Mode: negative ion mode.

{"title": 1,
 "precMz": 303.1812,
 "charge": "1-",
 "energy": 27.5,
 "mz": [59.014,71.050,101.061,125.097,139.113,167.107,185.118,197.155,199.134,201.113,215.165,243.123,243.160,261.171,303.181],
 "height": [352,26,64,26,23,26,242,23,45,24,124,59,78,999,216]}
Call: Ion C15H27O6-, likely [M-H]- of C15H28O6; structure open. Confidence 0.79.
Fragment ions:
- 59.014 = C2H3O2-
- 101.061 = C5H9O2-
- 185.118 = C10H17O3- (loss of C5H10O3)
- 199.134 = C11H19O3- (loss of C4H8O3)
- 215.165 = C12H23O3- (loss of C3H4O3)
- 243.123 = C12H19O5- (loss of C3H8O)
- 243.160 = C13H23O4- (loss of C2H4O2)
- 261.171 = C13H25O5- (loss of C2H2O)
- 303.181 = C15H27O6- (precursor)

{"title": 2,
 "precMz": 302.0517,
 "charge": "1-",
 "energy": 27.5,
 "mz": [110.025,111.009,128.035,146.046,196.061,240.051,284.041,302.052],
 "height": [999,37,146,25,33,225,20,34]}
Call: Ion C11H12NO9-, likely [M-H]- of C11H13NO9; structure open. Class: Carboxylic acids and derivatives. Confidence 0.98.
Possible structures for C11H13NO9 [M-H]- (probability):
- O=C(O)CCC(C(=O)O)N1C(=O)CC(O)(CC(=O)O)C1=O, p=12%
- O=C(O)C=C(CC(=O)NC(CCC(=O)O)C(=O)O)C(=O)O (in silico), p=11%
- none of these, p=77%
Fragment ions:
- 110.025 = C5H4NO2- (loss of C6H8O7)
- 128.035 = C5H6NO3- (loss of C6H6O6)
- 240.051 = C10H10NO6- (loss of CH2O3)
- 302.052 = C11H12NO9- (precursor)

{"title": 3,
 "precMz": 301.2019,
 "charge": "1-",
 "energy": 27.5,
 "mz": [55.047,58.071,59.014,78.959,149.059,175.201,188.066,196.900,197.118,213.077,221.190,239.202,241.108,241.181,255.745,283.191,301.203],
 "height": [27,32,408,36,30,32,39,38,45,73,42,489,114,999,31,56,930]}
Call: The ion is C16H29O5-. Class: Fatty Acyls. Confidence 1.00.
Fragment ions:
- 59.014 = C2H3O2-
- 197.118 = C11H17O3- (loss of C5H12O2)
- 239.202 = C15H27O2- (loss of CH2O3)
- 241.181 = C14H25O3- (loss of C2H4O2)
- 301.203 = C16H29O5- (precursor)

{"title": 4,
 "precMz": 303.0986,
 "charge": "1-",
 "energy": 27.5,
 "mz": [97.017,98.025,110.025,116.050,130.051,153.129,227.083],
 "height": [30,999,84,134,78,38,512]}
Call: Ion C15H15N2O5-, likely [M-H]- of C15H16N2O5; structure open. Confidence 0.96.
Possible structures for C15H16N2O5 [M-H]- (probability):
- COC(=O)C(Cc1c[nH]c2ccccc12)NC(=O)CC(=O)O (in silico), p=13%
- none of these, p=87%
Fragment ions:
- 98.025 = C4H4NO2-
- 110.025 = C5H4NO2- (loss of C10H11NO3)
- 116.050 = C8H6N- (loss of C7H9NO5)
- 130.051 = C5H8NO3- (loss of C10H7NO2)
- 227.083 = C13H11N2O2- (loss of C2H4O3)

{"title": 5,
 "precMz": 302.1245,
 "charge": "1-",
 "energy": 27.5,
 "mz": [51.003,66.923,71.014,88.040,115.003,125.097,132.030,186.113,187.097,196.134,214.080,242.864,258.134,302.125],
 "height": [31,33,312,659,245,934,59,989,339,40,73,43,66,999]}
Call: The ion is C13H20NO7-. Class: Carboxylic acids and derivatives. Confidence 1.00.
Fragment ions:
- 71.014 = C3H3O2-
- 88.040 = C3H6NO2-
- 115.003 = C4H3O4- (loss of C9H17NO3)
- 125.097 = C8H13O- (loss of C5H7NO6)
- 132.030 = C4H6NO4- (loss of C9H14O3)
- 186.113 = C9H16NO3- (loss of C4H4O4)
- 187.097 = C9H15O4- (loss of C4H5NO3)
- 196.134 = C11H18NO2- (loss of C2H2O5)
- 258.134 = C12H20NO5- (loss of CO2)
- 302.125 = C13H20NO7- (precursor)

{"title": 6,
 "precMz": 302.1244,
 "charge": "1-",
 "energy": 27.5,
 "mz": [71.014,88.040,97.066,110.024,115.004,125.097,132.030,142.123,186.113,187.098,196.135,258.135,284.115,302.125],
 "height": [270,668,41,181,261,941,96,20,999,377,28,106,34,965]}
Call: The ion is C13H20NO7-. Class: Carboxylic acids and derivatives. Confidence 1.00.
Fragment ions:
- 71.014 = C3H3O2-
- 88.040 = C3H6NO2-
- 97.066 = C6H9O-
- 110.024 = C5H4NO2- (loss of C8H16O5)
- 115.004 = C4H3O4- (loss of C9H17NO3)
- 125.097 = C8H13O- (loss of C5H7NO6)
- 132.030 = C4H6NO4- (loss of C9H14O3)
- 186.113 = C9H16NO3- (loss of C4H4O4)
- 187.098 = C9H15O4- (loss of C4H5NO3)
- 258.135 = C12H20NO5- (loss of CO2)
- 302.125 = C13H20NO7- (precursor)

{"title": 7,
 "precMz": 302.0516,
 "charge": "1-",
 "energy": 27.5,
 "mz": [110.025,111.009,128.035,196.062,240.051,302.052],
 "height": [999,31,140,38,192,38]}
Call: Ion C11H12NO9-, likely [M-H]- of C11H13NO9; structure open. Class: Carboxylic acids and derivatives. Confidence 0.98.
Possible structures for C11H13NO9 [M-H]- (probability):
- O=C(O)CCC(C(=O)O)N1C(=O)CC(O)(CC(=O)O)C1=O, p=12%
- O=C(O)C=C(CC(=O)NC(CCC(=O)O)C(=O)O)C(=O)O (in silico), p=11%
- none of these, p=77%
Fragment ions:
- 110.025 = C5H4NO2- (loss of C6H8O7)
- 128.035 = C5H6NO3- (loss of C6H6O6)
- 240.051 = C10H10NO6- (loss of CH2O3)
- 302.052 = C11H12NO9- (precursor)

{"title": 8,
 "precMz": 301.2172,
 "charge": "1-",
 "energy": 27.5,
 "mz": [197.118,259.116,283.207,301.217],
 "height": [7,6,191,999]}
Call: The ion is C20H29O2-. Confidence 1.00.
Fragment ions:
- 283.207 = C20H27O- (loss of H2O)
- 301.217 = C20H29O2- (precursor)

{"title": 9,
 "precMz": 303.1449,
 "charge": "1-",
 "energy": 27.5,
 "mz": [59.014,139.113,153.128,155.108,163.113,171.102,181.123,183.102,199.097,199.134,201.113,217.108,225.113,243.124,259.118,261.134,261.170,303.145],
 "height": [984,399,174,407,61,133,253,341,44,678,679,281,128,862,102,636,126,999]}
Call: The ion is C14H23O7-. Confidence 1.00.
Fragment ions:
- 59.014 = C2H3O2-
- 139.113 = C9H15O- (loss of C5H8O6)
- 153.128 = C10H17O- (loss of C4H6O6)
- 155.108 = C9H15O2- (loss of C5H8O5)
- 163.113 = C11H15O- (loss of C3H8O6)
- 171.102 = C9H15O3- (loss of C5H8O4)
- 181.123 = C11H17O2- (loss of C3H6O5)
- 183.102 = C10H15O3- (loss of C4H8O4)
- 199.097 = C10H15O4- (loss of C4H8O3)
- 199.134 = C11H19O3- (loss of C3H4O4)
- 201.113 = C10H17O4- (loss of C4H6O3)
- 217.108 = C10H17O5- (loss of C4H6O2)
- 225.113 = C12H17O4- (loss of C2H6O3)
- 243.124 = C12H19O5- (loss of C2H4O2)
- 261.134 = C12H21O6- (loss of C2H2O)
- 303.145 = C14H23O7- (precursor)

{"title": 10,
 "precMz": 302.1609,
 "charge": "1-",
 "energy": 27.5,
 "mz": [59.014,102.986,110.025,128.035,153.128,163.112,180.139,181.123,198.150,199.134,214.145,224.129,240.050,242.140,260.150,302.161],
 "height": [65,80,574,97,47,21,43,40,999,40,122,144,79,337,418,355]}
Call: The ion is C14H24NO6-. Confidence 0.98.
Fragment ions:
- 59.014 = C2H3O2-
- 110.025 = C5H4NO2- (loss of C9H20O4)
- 128.035 = C5H6NO3- (loss of C9H18O3)
- 153.128 = C10H17O- (loss of C4H7NO5)
- 180.139 = C11H18NO- (loss of C3H6O5)
- 181.123 = C11H17O2- (loss of C3H7NO4)
- 198.150 = C11H20NO2- (loss of C3H4O4)
- 199.134 = C11H19O3- (loss of C3H5NO3)
- 214.145 = C11H20NO3- (loss of C3H4O3)
- 224.129 = C12H18NO3- (loss of C2H6O3)
- 242.140 = C12H20NO4- (loss of C2H4O2)
- 260.150 = C12H22NO5- (loss of C2H2O)
- 302.161 = C14H24NO6- (precursor)

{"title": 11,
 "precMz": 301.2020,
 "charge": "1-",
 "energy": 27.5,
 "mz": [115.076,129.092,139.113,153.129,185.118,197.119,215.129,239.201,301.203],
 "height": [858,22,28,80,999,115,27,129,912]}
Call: The ion is C16H29O5-. Class: Fatty Acyls. Confidence 1.00.
Fragment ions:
- 115.076 = C6H11O2- (loss of C10H18O3)
- 153.129 = C10H17O- (loss of C6H12O4)
- 185.118 = C10H17O3- (loss of C6H12O2)
- 197.119 = C11H17O3- (loss of C5H12O2)
- 301.203 = C16H29O5- (precursor)

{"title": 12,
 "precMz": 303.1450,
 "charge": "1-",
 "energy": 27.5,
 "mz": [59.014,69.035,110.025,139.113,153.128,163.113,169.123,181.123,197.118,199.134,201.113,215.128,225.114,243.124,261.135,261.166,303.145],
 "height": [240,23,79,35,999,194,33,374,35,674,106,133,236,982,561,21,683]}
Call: The ion is C14H23O7-. Confidence 1.00.
Fragment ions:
- 59.014 = C2H3O2-
- 153.128 = C10H17O- (loss of C4H6O6)
- 163.113 = C11H15O- (loss of C3H8O6)
- 181.123 = C11H17O2- (loss of C3H6O5)
- 199.134 = C11H19O3- (loss of C3H4O4)
- 201.113 = C10H17O4- (loss of C4H6O3)
- 225.114 = C12H17O4- (loss of C2H6O3)
- 243.124 = C12H19O5- (loss of C2H4O2)
- 261.135 = C12H21O6- (loss of C2H2O)
- 303.145 = C14H23O7- (precursor)

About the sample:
Species named by the depositors: Selaginella moellendorffii
Instrument: Q Exactive
Data set: Reference metabolome of Selaginella moellendorffii, several tissues, redundant spectra removed
